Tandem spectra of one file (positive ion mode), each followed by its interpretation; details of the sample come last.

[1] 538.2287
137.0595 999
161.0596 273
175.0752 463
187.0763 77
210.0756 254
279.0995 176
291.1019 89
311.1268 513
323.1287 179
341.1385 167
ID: Composition C26H36NO11+; not identified further. Estimated probability 1.00. Observed at 4.2 min.
Peak assignments: m/z 341.1385 C20H21O5+ | m/z 311.1268 C19H19O4+ | m/z 291.1019 C19H15O3+ | m/z 210.0756 C10H12NO4+ | m/z 175.0752 C11H11O2+ | m/z 161.0596 C10H9O2+ | m/z 137.0595 C8H9O2+

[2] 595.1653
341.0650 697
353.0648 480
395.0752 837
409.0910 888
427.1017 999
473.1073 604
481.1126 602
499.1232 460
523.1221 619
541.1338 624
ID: Composition C27H31O15+; not identified further. Estimated probability 1.00. Observed at 4.1 min.
Peak assignments: m/z 541.1338 C27H25O12+ loss of 3 H2O | m/z 523.1221 C27H23O11+ loss of H8O4 | m/z 499.1232 C25H23O11+ loss of C2H8O4 | m/z 481.1126 C25H21O10+ | m/z 473.1073 C23H21O11+ | m/z 427.1017 C22H19O9+ | m/z 353.0648 C19H13O7+ | m/z 341.0650 C18H13O7+

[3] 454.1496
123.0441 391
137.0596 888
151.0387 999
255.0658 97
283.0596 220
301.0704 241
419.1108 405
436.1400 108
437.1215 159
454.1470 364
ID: Composition C24H24NO8+; not identified further. Estimated probability 0.99. Observed at 4.4 min.
Peak assignments: m/z 454.1470 C24H24NO8+ (precursor) | m/z 437.1215 C24H21O8+ loss of NH3 | m/z 436.1400 C24H22NO7+ loss of H2O | m/z 419.1108 C24H19O7+ loss of H2O + NH3 | m/z 301.0704 C16H13O6+ | m/z 283.0596 C16H11O5+ | m/z 255.0658 C15H11O4+ | m/z 151.0387 C8H7O3+ | m/z 137.0596 C8H9O2+ | m/z 123.0441 C7H7O2+

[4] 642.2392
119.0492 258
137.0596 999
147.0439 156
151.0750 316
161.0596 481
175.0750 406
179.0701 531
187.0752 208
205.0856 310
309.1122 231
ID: Ion C29H40NO15+, likely [M+NH4]+ of C29H36O15; structure open. Estimated probability 0.92. Observed at 4.3 min.
Peak assignments: m/z 309.1122 C19H17O4+ | m/z 205.0856 C12H13O3+ | m/z 187.0752 C12H11O2+ | m/z 179.0701 C10H11O3+ | m/z 175.0750 C11H11O2+ | m/z 161.0596 C10H9O2+ | m/z 151.0750 C9H11O2+ | m/z 147.0439 C9H7O2+ | m/z 137.0596 C8H9O2+ | m/z 119.0492 C8H7O+
Structure candidates for C29H36O15 [M+NH4]+, most likely first: COc1cc(C(OC2OC(COC(=O)CC(=O)O)C(O)C(O)C2O)C(CO)Oc2ccc(C=CCO)cc2OC)ccc1O (in silico) 0.11 | none of these 0.89

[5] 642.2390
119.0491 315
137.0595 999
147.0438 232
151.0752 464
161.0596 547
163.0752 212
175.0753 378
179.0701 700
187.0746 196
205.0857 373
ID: Ion C29H40NO15+, likely [M+NH4]+ of C29H36O15; structure open. Estimated probability 0.92. Observed at 4.4 min.
Peak assignments: m/z 205.0857 C12H13O3+ | m/z 187.0746 C12H11O2+ | m/z 179.0701 C10H11O3+ | m/z 175.0753 C11H11O2+ | m/z 163.0752 C10H11O2+ | m/z 161.0596 C10H9O2+ | m/z 151.0752 C9H11O2+ | m/z 147.0438 C9H7O2+ | m/z 137.0595 C8H9O2+ | m/z 119.0491 C8H7O+
Structure candidates for C29H36O15 [M+NH4]+, most likely first: COc1cc(C(OC2OC(COC(=O)CC(=O)O)C(O)C(O)C2O)C(CO)Oc2ccc(C=CCO)cc2OC)ccc1O (in silico) 0.11 | none of these 0.89

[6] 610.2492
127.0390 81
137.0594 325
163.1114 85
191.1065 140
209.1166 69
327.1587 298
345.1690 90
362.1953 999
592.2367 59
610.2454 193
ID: Best ion formula, uncertain: C29H40NO13+. Estimated probability 0.61. Observed at 4.5 min.
Peak assignments: m/z 610.2454 C29H40NO13+ (precursor) | m/z 592.2367 C29H38NO12+ loss of H2O | m/z 362.1953 C20H28NO5+ | m/z 345.1690 C20H25O5+ | m/z 327.1587 C20H23O4+ | m/z 209.1166 C12H17O3+ | m/z 191.1065 C12H15O2+ | m/z 163.1114 C11H15O+ | m/z 137.0594 C8H9O2+ | m/z 127.0390 C6H7O3+

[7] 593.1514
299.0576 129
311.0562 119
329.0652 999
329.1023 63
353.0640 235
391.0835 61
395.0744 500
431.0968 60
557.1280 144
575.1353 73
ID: Ion C27H29O15+, likely [M+H]+ of C27H28O15; structure open. Class: Flavonoids. Estimated probability 0.96. Observed at 4.4 min.
Peak assignments: m/z 557.1280 C27H25O13+ loss of 2 H2O | m/z 431.0968 C21H19O10+ | m/z 395.0744 C21H15O8+ | m/z 353.0640 C19H13O7+ | m/z 329.1023 C18H17O6+ | m/z 329.0652 C17H13O7+ | m/z 311.0562 C17H11O6+
Structure candidates for C27H28O15 [M+H]+, most likely first: CC(O)(CC(=O)O)CC(=O)OCC1OC(c2c(O)cc3oc(-c4ccc(O)c(O)c4)cc(=O)c3c2O)C(O)C(O)C1O 0.49 | none of these 0.51

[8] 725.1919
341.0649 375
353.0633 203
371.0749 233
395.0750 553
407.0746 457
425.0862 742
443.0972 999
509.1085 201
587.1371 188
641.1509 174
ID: Ion C32H37O19+, likely [M+H]+ of C32H36O19; structure open. Estimated probability 0.99. Observed at 4.1 min.
Peak assignments: m/z 641.1509 C31H29O15+ loss of CH8O4 | m/z 587.1371 C28H27O14+ | m/z 443.0972 C22H19O10+ | m/z 425.0862 C22H17O9+ | m/z 407.0746 C22H15O8+ | m/z 395.0750 C21H15O8+ | m/z 371.0749 C19H15O8+ | m/z 341.0649 C18H13O7+
Structure candidates for C32H36O19 [M+H]+, most likely first: CC(O)(CC(=O)O)CC(=O)OCC1OC(c2c(O)c(C3OCC(O)C(O)C3O)c3oc(-c4ccc(O)c(O)c4)cc(=O)c3c2O)C(O)C(O)C1O (in silico) 0.09 | CC(O)(CC(=O)O)CC(=O)OCC1OC(c2c(O)c(C3OCC(O)C(O)C3O)c(O)c3c(=O)cc(-c4ccc(O)c(O)c4)oc23)C(O)C(O)C1O (in silico) 0.04 | none of these 0.87

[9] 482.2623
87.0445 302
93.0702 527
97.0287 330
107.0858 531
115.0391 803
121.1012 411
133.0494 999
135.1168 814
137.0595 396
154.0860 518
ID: Composition C21H40NO11+; not identified further. Estimated probability 1.00. Observed at 4.2 min.
Peak assignments: m/z 154.0860 C8H12NO2+ | m/z 137.0595 C8H9O2+ | m/z 135.1168 C10H15+ | m/z 133.0494 C5H9O4+ | m/z 121.1012 C9H13+ | m/z 115.0391 C5H7O3+ | m/z 107.0858 C8H11+ | m/z 97.0287 C5H5O2+ | m/z 93.0702 C7H9+ | m/z 87.0445 C4H7O2+

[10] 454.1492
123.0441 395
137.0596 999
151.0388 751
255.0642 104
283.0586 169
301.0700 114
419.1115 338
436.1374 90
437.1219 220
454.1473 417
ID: Composition C24H24NO8+; not identified further. Estimated probability 0.99. Observed at 4.3 min.
Peak assignments: m/z 454.1473 C24H24NO8+ (precursor) | m/z 437.1219 C24H21O8+ loss of NH3 | m/z 436.1374 C24H22NO7+ loss of H2O | m/z 419.1115 C24H19O7+ loss of H2O + NH3 | m/z 301.0700 C16H13O6+ | m/z 255.0642 C15H11O4+ | m/z 151.0388 C8H7O3+ | m/z 137.0596 C8H9O2+ | m/z 123.0441 C7H7O2+

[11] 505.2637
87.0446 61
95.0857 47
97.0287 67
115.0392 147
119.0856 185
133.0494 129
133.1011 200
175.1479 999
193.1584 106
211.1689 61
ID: Composition C24H41O11+; not identified further. Estimated probability 0.98. Observed at 4.5 min.
Peak assignments: m/z 211.1689 C13H23O2+ | m/z 193.1584 C13H21O+ | m/z 175.1479 C13H19+ | m/z 133.1011 C10H13+ | m/z 133.0494 C5H9O4+ | m/z 119.0856 C9H11+ | m/z 115.0392 C5H7O3+ | m/z 97.0287 C5H5O2+ | m/z 95.0857 C7H11+ | m/z 87.0446 C4H7O2+

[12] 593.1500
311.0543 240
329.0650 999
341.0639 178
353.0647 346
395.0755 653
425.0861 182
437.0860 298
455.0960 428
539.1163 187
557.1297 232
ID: Ion C27H29O15+, likely [M+H]+ of C27H28O15; structure open. Estimated probability 0.95. Observed at 4.3 min.
Peak assignments: m/z 557.1297 C27H25O13+ loss of 2 H2O | m/z 539.1163 C27H23O12+ loss of 3 H2O | m/z 455.0960 C23H19O10+ | m/z 425.0861 C22H17O9+ | m/z 395.0755 C21H15O8+ | m/z 353.0647 C19H13O7+ | m/z 329.0650 C17H13O7+ | m/z 311.0543 C17H11O6+
Structure candidates for C27H28O15 [M+H]+, most likely first: CC(O)(CC(=O)O)CC(=O)OCC1OC(c2c(O)cc3oc(-c4ccc(O)c(O)c4)cc(=O)c3c2O)C(O)C(O)C1O 0.49 | none of these 0.51

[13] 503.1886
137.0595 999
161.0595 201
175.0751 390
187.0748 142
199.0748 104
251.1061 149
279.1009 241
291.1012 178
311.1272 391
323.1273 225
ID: Composition C26H31O10+; not identified further. Estimated probability 1.00. Observed at 4.4 min.
Peak assignments: m/z 323.1273 C20H19O4+ | m/z 311.1272 C19H19O4+ | m/z 291.1012 C19H15O3+ | m/z 279.1009 C18H15O3+ | m/z 251.1061 C17H15O2+ | m/z 199.0748 C13H11O2+ | m/z 187.0748 C12H11O2+ | m/z 175.0751 C11H11O2+ | m/z 161.0595 C10H9O2+ | m/z 137.0595 C8H9O2+

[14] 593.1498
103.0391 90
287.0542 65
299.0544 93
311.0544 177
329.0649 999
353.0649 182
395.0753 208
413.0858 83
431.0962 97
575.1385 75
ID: Composition C27H29O15+; not identified further. Estimated probability 1.00. Observed at 4.4 min.
Peak assignments: m/z 575.1385 C27H27O14+ loss of H2O | m/z 431.0962 C21H19O10+ | m/z 413.0858 C21H17O9+ | m/z 395.0753 C21H15O8+ | m/z 353.0649 C19H13O7+ | m/z 329.0649 C17H13O7+ | m/z 311.0544 C17H11O6+ | m/z 299.0544 C16H11O6+ | m/z 287.0542 C15H11O6+ | m/z 103.0391 C4H7O3+

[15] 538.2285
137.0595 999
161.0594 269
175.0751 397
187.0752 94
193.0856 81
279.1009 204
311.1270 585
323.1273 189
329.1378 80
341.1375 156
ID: Putatively Dehydrodiconiferyl alcohol 4-O-beta-D-glucopyranoside (C26H32O11, [M+NH4]+): COc1cc(C2Oc3c(OC)cc(C=CCO)cc3C2CO)ccc1OC1OC(CO)C(O)C(O)C1O A positional isomer or stereoisomer could give the same spectrum. Observed at 4.4 min.
Peak assignments: m/z 341.1375 C20H21O5+ | m/z 329.1378 C19H21O5+ | m/z 311.1270 C19H19O4+ | m/z 279.1009 C18H15O3+ | m/z 193.0856 C11H13O3+ | m/z 187.0752 C12H11O2+ | m/z 175.0751 C11H11O2+ | m/z 161.0594 C10H9O2+ | m/z 137.0595 C8H9O2+

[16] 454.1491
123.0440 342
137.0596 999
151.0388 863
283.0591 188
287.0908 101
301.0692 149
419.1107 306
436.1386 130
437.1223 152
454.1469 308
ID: Composition C24H24NO8+; not identified further. Estimated probability 0.99. Observed at 4.2 min.
Peak assignments: m/z 454.1469 C24H24NO8+ (precursor) | m/z 437.1223 C24H21O8+ loss of NH3 | m/z 436.1386 C24H22NO7+ loss of H2O | m/z 419.1107 C24H19O7+ loss of H2O + NH3 | m/z 301.0692 C16H13O6+ | m/z 287.0908 C16H15O5+ | m/z 283.0591 C16H11O5+ | m/z 151.0388 C8H7O3+ | m/z 137.0596 C8H9O2+ | m/z 123.0440 C7H7O2+

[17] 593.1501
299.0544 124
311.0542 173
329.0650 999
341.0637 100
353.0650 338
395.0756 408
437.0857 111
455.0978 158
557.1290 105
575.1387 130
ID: Ion C27H29O15+, likely [M+H]+ of C27H28O15; structure open. Class: Flavonoids. Estimated probability 0.97. Observed at 4.3 min.
Peak assignments: m/z 575.1387 C27H27O14+ loss of H2O | m/z 557.1290 C27H25O13+ loss of 2 H2O | m/z 455.0978 C23H19O10+ | m/z 395.0756 C21H15O8+ | m/z 353.0650 C19H13O7+ | m/z 329.0650 C17H13O7+ | m/z 311.0542 C17H11O6+ | m/z 299.0544 C16H11O6+
Structure candidates for C27H28O15 [M+H]+, most likely first: CC(O)(CC(=O)O)CC(=O)OCC1OC(c2c(O)cc3oc(-c4ccc(O)c(O)c4)cc(=O)c3c2O)C(O)C(O)C1O 0.49 | none of these 0.51

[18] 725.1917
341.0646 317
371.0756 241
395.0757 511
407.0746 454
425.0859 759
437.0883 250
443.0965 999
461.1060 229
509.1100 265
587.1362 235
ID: Ion C32H37O19+, likely [M+H]+ of C32H36O19; structure open. Estimated probability 0.99. Observed at 4.1 min.
Peak assignments: m/z 461.1060 C22H21O11+ | m/z 443.0965 C22H19O10+ | m/z 437.0883 C23H17O9+ | m/z 425.0859 C22H17O9+ | m/z 407.0746 C22H15O8+ | m/z 395.0757 C21H15O8+ | m/z 371.0756 C19H15O8+ | m/z 341.0646 C18H13O7+
Structure candidates for C32H36O19 [M+H]+, most likely first: CC(O)(CC(=O)O)CC(=O)OCC1OC(c2c(O)c(C3OCC(O)C(O)C3O)c3oc(-c4ccc(O)c(O)c4)cc(=O)c3c2O)C(O)C(O)C1O (in silico) 0.09 | CC(O)(CC(=O)O)CC(=O)OCC1OC(c2c(O)c(C3OCC(O)C(O)C3O)c(O)c3c(=O)cc(-c4ccc(O)c(O)c4)oc23)C(O)C(O)C1O (in silico) 0.04 | none of these 0.87

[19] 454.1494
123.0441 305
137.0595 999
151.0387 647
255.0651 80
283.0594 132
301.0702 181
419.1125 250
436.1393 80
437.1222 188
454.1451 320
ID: Composition C24H24NO8+; not identified further. Estimated probability 0.99. Observed at 4.3 min.
Peak assignments: m/z 454.1451 C24H24NO8+ (precursor) | m/z 437.1222 C24H21O8+ loss of NH3 | m/z 436.1393 C24H22NO7+ loss of H2O | m/z 419.1125 C24H19O7+ loss of H2O + NH3 | m/z 301.0702 C16H13O6+ | m/z 283.0594 C16H11O5+ | m/z 255.0651 C15H11O4+ | m/z 151.0387 C8H7O3+ | m/z 137.0595 C8H9O2+ | m/z 123.0441 C7H7O2+

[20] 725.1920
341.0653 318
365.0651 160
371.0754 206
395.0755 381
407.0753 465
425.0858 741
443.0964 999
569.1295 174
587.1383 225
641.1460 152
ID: Ion C32H37O19+, likely [M+H]+ of C32H36O19; structure open. Estimated probability 0.98. Observed at 4.1 min.
Peak assignments: m/z 587.1383 C28H27O14+ | m/z 443.0964 C22H19O10+ | m/z 425.0858 C22H17O9+ | m/z 407.0753 C22H15O8+ | m/z 395.0755 C21H15O8+ | m/z 371.0754 C19H15O8+ | m/z 365.0651 C20H13O7+ | m/z 341.0653 C18H13O7+
Structure candidates for C32H36O19 [M+H]+, most likely first: CC(O)(CC(=O)O)CC(=O)OCC1OC(c2c(O)c(C3OCC(O)C(O)C3O)c3oc(-c4ccc(O)c(O)c4)cc(=O)c3c2O)C(O)C(O)C1O (in silico) 0.09 | CC(O)(CC(=O)O)CC(=O)OCC1OC(c2c(O)c(C3OCC(O)C(O)C3O)c(O)c3c(=O)cc(-c4ccc(O)c(O)c4)oc23)C(O)C(O)C1O (in silico) 0.04 | none of these 0.87

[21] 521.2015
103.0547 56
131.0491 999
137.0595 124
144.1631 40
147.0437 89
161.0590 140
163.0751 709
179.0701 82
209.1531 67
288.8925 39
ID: Composition C26H33O11+; not identified further. Estimated probability 1.00. Observed at 4.1 min.
Peak assignments: m/z 209.1531 C13H21O2+ | m/z 179.0701 C10H11O3+ | m/z 163.0751 C10H11O2+ | m/z 161.0590 C10H9O2+ | m/z 147.0437 C9H7O2+ | m/z 137.0595 C8H9O2+ | m/z 131.0491 C9H7O+ | m/z 103.0547 C8H7+

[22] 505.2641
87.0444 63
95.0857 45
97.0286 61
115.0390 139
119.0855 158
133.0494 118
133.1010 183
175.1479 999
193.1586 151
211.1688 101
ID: Composition C24H41O11+; not identified further. Estimated probability 0.98. Observed at 4.3 min.
Peak assignments: m/z 211.1688 C13H23O2+ | m/z 193.1586 C13H21O+ | m/z 175.1479 C13H19+ | m/z 133.1010 C10H13+ | m/z 133.0494 C5H9O4+ | m/z 119.0855 C9H11+ | m/z 115.0390 C5H7O3+ | m/z 97.0286 C5H5O2+ | m/z 95.0857 C7H11+ | m/z 87.0444 C4H7O2+

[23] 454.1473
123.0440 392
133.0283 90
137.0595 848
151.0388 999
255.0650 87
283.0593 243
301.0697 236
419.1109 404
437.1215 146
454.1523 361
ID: Composition C24H24NO8+; not identified further. Estimated probability 0.99. Observed at 4.2 min.
Peak assignments: m/z 454.1523 C24H24NO8+ (precursor) | m/z 437.1215 C24H21O8+ loss of NH3 | m/z 419.1109 C24H19O7+ loss of H2O + NH3 | m/z 301.0697 C16H13O6+ | m/z 283.0593 C16H11O5+ | m/z 255.0650 C15H11O4+ | m/z 151.0388 C8H7O3+ | m/z 137.0595 C8H9O2+ | m/z 133.0283 C8H5O2+ | m/z 123.0440 C7H7O2+

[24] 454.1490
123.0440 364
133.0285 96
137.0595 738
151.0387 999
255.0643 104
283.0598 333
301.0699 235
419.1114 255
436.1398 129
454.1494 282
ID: Composition C24H24NO8+; not identified further. Estimated probability 0.99. Observed at 4.4 min.
Peak assignments: m/z 454.1494 C24H24NO8+ (precursor) | m/z 436.1398 C24H22NO7+ loss of H2O | m/z 419.1114 C24H19O7+ loss of H2O + NH3 | m/z 301.0699 C16H13O6+ | m/z 283.0598 C16H11O5+ | m/z 255.0643 C15H11O4+ | m/z 151.0387 C8H7O3+ | m/z 137.0595 C8H9O2+ | m/z 133.0285 C8H5O2+ | m/z 123.0440 C7H7O2+

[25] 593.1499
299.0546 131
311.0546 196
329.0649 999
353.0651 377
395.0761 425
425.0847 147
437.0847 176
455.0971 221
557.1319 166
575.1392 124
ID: Ion C27H29O15+, likely [M+H]+ of C27H28O15; structure open. Class: Flavonoids. Estimated probability 0.96. Observed at 4.3 min.
Peak assignments: m/z 575.1392 C27H27O14+ loss of H2O | m/z 455.0971 C23H19O10+ | m/z 425.0847 C22H17O9+ | m/z 395.0761 C21H15O8+ | m/z 353.0651 C19H13O7+ | m/z 329.0649 C17H13O7+ | m/z 311.0546 C17H11O6+ | m/z 299.0546 C16H11O6+
Structure candidates for C27H28O15 [M+H]+, most likely first: CC(O)(CC(=O)O)CC(=O)OCC1OC(c2c(O)cc3oc(-c4ccc(O)c(O)c4)cc(=O)c3c2O)C(O)C(O)C1O 0.49 | none of these 0.51

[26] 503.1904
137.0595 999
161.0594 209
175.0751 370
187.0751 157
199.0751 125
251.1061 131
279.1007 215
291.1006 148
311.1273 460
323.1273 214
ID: Composition C26H31O10+; not identified further. Estimated probability 1.00. Observed at 4.4 min.
Peak assignments: m/z 323.1273 C20H19O4+ | m/z 311.1273 C19H19O4+ | m/z 291.1006 C19H15O3+ | m/z 279.1007 C18H15O3+ | m/z 251.1061 C17H15O2+ | m/z 199.0751 C13H11O2+ | m/z 187.0751 C12H11O2+ | m/z 175.0751 C11H11O2+ | m/z 161.0594 C10H9O2+ | m/z 137.0595 C8H9O2+

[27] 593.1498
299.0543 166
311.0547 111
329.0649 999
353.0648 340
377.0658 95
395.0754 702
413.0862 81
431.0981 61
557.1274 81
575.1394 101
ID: Ion C27H29O15+, likely [M+H]+ of C27H28O15; structure open. Estimated probability 1.00. Observed at 4.5 min.
Peak assignments: m/z 575.1394 C27H27O14+ loss of H2O | m/z 557.1274 C27H25O13+ loss of 2 H2O | m/z 431.0981 C21H19O10+ | m/z 413.0862 C21H17O9+ | m/z 395.0754 C21H15O8+ | m/z 353.0648 C19H13O7+ | m/z 329.0649 C17H13O7+ | m/z 311.0547 C17H11O6+ | m/z 299.0543 C16H11O6+
Structure candidates for C27H28O15 [M+H]+, most likely first: CC(O)(CC(=O)O)CC(=O)OCC1OC(c2c(O)cc3oc(-c4ccc(O)c(O)c4)cc(=O)c3c2O)C(O)C(O)C1O 0.49 | none of these 0.51

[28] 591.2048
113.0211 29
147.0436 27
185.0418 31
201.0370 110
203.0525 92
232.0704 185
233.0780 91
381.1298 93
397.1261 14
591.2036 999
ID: Ion C27H36NaO13+, likely [M+Na]+ of C27H36O13; structure open. Estimated probability 0.95. Observed at 4.3 min.
Peak assignments: m/z 591.2036 C27H36NaO13+ (precursor) | m/z 397.1261 C20H22NaO7+ | m/z 381.1298 C20H22NaO6+ | m/z 233.0780 C11H14NaO4+ | m/z 232.0704 C11H13NaO4+• | m/z 203.0525 C6H12NaO6+ | m/z 201.0370 C6H10NaO6+ | m/z 185.0418 C6H10NaO5+ | m/z 147.0436 C9H7O2+ | m/z 113.0211 C3H6NaO3+
Structure candidates for C27H36O13 [M+Na]+, most likely first: Guaiacylglycerol beta-sinapyl ether 7-O-glucoside, COc1cc(C(OC2OC(CO)C(O)C(O)C2O)C(CO)Oc2c(OC)cc(C=CCO)cc2OC)ccc1O 0.46 | COc1cc(C=CCO)ccc1OC(CO)C(OC1OC(CO)C(O)C(O)C1O)c1cc(OC)c(O)c(OC)c1 0.13 | Citrusin B, COc1cc(C(O)C(CO)Oc2c(OC)cc(C=CCO)cc2OC)ccc1OC1OC(CO)C(O)C(O)C1O 0.06 | none of these 0.35

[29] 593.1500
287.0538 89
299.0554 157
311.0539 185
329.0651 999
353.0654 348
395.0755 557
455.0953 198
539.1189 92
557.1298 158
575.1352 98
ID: Ion C27H29O15+, likely [M+H]+ of C27H28O15; structure open. Class: Flavonoids. Estimated probability 0.97. Observed at 4.3 min.
Peak assignments: m/z 557.1298 C27H25O13+ loss of 2 H2O | m/z 539.1189 C27H23O12+ loss of 3 H2O | m/z 455.0953 C23H19O10+ | m/z 395.0755 C21H15O8+ | m/z 353.0654 C19H13O7+ | m/z 329.0651 C17H13O7+ | m/z 311.0539 C17H11O6+ | m/z 299.0554 C16H11O6+ | m/z 287.0538 C15H11O6+
Structure candidates for C27H28O15 [M+H]+, most likely first: CC(O)(CC(=O)O)CC(=O)OCC1OC(c2c(O)cc3oc(-c4ccc(O)c(O)c4)cc(=O)c3c2O)C(O)C(O)C1O 0.49 | none of these 0.51

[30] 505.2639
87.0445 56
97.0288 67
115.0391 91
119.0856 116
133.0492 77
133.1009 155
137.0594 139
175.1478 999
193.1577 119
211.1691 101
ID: Composition C24H41O11+; not identified further. Estimated probability 0.98. Observed at 4.3 min.
Peak assignments: m/z 211.1691 C13H23O2+ | m/z 193.1577 C13H21O+ | m/z 175.1478 C13H19+ | m/z 137.0594 C8H9O2+ | m/z 133.1009 C10H13+ | m/z 133.0492 C5H9O4+ | m/z 119.0856 C9H11+ | m/z 115.0391 C5H7O3+ | m/z 97.0288 C5H5O2+ | m/z 87.0445 C4H7O2+

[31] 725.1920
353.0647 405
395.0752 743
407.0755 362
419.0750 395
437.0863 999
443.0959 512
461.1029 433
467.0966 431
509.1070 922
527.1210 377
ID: Ion C32H37O19+, likely [M+H]+ of C32H36O19; structure open. Estimated probability 0.98. Observed at 4.2 min.
Peak assignments: m/z 467.0966 C24H19O10+ | m/z 443.0959 C22H19O10+ | m/z 437.0863 C23H17O9+ | m/z 407.0755 C22H15O8+ | m/z 395.0752 C21H15O8+ | m/z 353.0647 C19H13O7+
Structure candidates for C32H36O19 [M+H]+, most likely first: CC(O)(CC(=O)O)CC(=O)OCC1OC(c2c(O)c(C3OCC(O)C(O)C3O)c3oc(-c4ccc(O)c(O)c4)cc(=O)c3c2O)C(O)C(O)C1O (in silico) 0.09 | CC(O)(CC(=O)O)CC(=O)OCC1OC(c2c(O)c(C3OCC(O)C(O)C3O)c(O)c3c(=O)cc(-c4ccc(O)c(O)c4)oc23)C(O)C(O)C1O (in silico) 0.04 | none of these 0.87

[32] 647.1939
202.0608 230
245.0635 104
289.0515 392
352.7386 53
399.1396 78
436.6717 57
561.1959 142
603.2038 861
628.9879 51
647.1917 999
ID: Ion C29H36NaO15+, likely [M+Na]+ of C29H36O15; structure open. Estimated probability 0.98. Observed at 4.4 min.
Peak assignments: m/z 647.1917 C29H36NaO15+ (precursor) | m/z 603.2038 C28H36NaO13+ loss of CO2 | m/z 399.1396 C20H24NaO7+ | m/z 245.0635 C8H14NaO7+ | m/z 202.0608 C10H11NaO3+•
Structure candidates for C29H36O15 [M+Na]+, most likely first: COc1cc(C(OC2OC(COC(=O)CC(=O)O)C(O)C(O)C2O)C(CO)Oc2ccc(C=CCO)cc2OC)ccc1O (in silico) 0.17 | none of these 0.83

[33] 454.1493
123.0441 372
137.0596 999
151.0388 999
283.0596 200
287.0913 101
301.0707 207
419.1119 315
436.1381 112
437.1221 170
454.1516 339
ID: Composition C24H24NO8+; not identified further. Estimated probability 0.99. Observed at 4.2 min.
Peak assignments: m/z 454.1516 C24H24NO8+ (precursor) | m/z 437.1221 C24H21O8+ loss of NH3 | m/z 436.1381 C24H22NO7+ loss of H2O | m/z 419.1119 C24H19O7+ loss of H2O + NH3 | m/z 301.0707 C16H13O6+ | m/z 287.0913 C16H15O5+ | m/z 283.0596 C16H11O5+ | m/z 151.0388 C8H7O3+ | m/z 137.0596 C8H9O2+ | m/z 123.0441 C7H7O2+

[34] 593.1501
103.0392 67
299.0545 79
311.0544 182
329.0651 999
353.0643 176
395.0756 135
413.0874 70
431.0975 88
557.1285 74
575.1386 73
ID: Ion C27H29O15+, likely [M+H]+ of C27H28O15; structure open. Estimated probability 0.98. Observed at 4.4 min.
Peak assignments: m/z 575.1386 C27H27O14+ loss of H2O | m/z 557.1285 C27H25O13+ loss of 2 H2O | m/z 431.0975 C21H19O10+ | m/z 413.0874 C21H17O9+ | m/z 395.0756 C21H15O8+ | m/z 353.0643 C19H13O7+ | m/z 329.0651 C17H13O7+ | m/z 311.0544 C17H11O6+ | m/z 299.0545 C16H11O6+ | m/z 103.0392 C4H7O3+
Structure candidates for C27H28O15 [M+H]+, most likely first: CC(O)(CC(=O)O)CC(=O)OCC1OC(c2c(O)cc3oc(-c4ccc(O)c(O)c4)cc(=O)c3c2O)C(O)C(O)C1O 0.49 | none of these 0.51

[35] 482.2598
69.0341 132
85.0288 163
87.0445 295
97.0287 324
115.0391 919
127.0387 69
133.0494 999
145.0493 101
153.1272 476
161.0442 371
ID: Ion C21H40NO11+, likely [M+NH4]+ of C21H36O11; structure open. Estimated probability 0.94. Observed at 4.2 min.
Peak assignments: m/z 161.0442 C6H9O5+ | m/z 153.1272 C10H17O+ | m/z 145.0493 C6H9O4+ | m/z 133.0494 C5H9O4+ | m/z 127.0387 C6H7O3+ | m/z 115.0391 C5H7O3+ | m/z 97.0287 C5H5O2+ | m/z 87.0445 C4H7O2+ | m/z 85.0288 C4H5O2+ | m/z 69.0341 C4H5O+

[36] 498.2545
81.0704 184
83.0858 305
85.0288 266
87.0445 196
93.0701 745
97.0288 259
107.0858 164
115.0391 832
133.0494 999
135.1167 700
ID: Ion C21H40NO12+, likely [M+NH4]+ of C21H36O12; structure open. Estimated probability 0.97. Observed at 4.4 min.
Peak assignments: m/z 135.1167 C10H15+ | m/z 133.0494 C5H9O4+ | m/z 115.0391 C5H7O3+ | m/z 107.0858 C8H11+ | m/z 97.0288 C5H5O2+ | m/z 93.0701 C7H9+ | m/z 87.0445 C4H7O2+ | m/z 85.0288 C4H5O2+ | m/z 83.0858 C6H11+ | m/z 81.0704 C6H9+

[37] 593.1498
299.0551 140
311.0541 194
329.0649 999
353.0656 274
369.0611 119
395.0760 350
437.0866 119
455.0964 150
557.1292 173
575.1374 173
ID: Ion C27H29O15+, likely [M+H]+ of C27H28O15; structure open. Estimated probability 0.96. Observed at 4.2 min.
Peak assignments: m/z 575.1374 C27H27O14+ loss of H2O | m/z 557.1292 C27H25O13+ loss of 2 H2O | m/z 455.0964 C23H19O10+ | m/z 395.0760 C21H15O8+ | m/z 369.0611 C19H13O8+ | m/z 353.0656 C19H13O7+ | m/z 329.0649 C17H13O7+ | m/z 311.0541 C17H11O6+ | m/z 299.0551 C16H11O6+
Structure candidates for C27H28O15 [M+H]+, most likely first: CC(O)(CC(=O)O)CC(=O)OCC1OC(c2c(O)cc3oc(-c4ccc(O)c(O)c4)cc(=O)c3c2O)C(O)C(O)C1O 0.49 | none of these 0.51

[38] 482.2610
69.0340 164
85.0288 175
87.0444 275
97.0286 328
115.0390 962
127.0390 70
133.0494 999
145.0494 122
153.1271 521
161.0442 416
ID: Ion C21H40NO11+, likely [M+NH4]+ of C21H36O11; structure open. Estimated probability 0.94. Observed at 4.1 min.
Peak assignments: m/z 161.0442 C6H9O5+ | m/z 153.1271 C10H17O+ | m/z 145.0494 C6H9O4+ | m/z 133.0494 C5H9O4+ | m/z 127.0390 C6H7O3+ | m/z 115.0390 C5H7O3+ | m/z 97.0286 C5H5O2+ | m/z 87.0444 C4H7O2+ | m/z 85.0288 C4H5O2+ | m/z 69.0340 C4H5O+

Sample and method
Sample origin: Monstera deliciosa
Acquired on: Orbitrap Fusion
Study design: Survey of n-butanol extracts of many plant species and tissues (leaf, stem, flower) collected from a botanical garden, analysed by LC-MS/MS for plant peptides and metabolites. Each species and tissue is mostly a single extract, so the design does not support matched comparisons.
Setting: botanical garden, adult live plants
Material: stem
Data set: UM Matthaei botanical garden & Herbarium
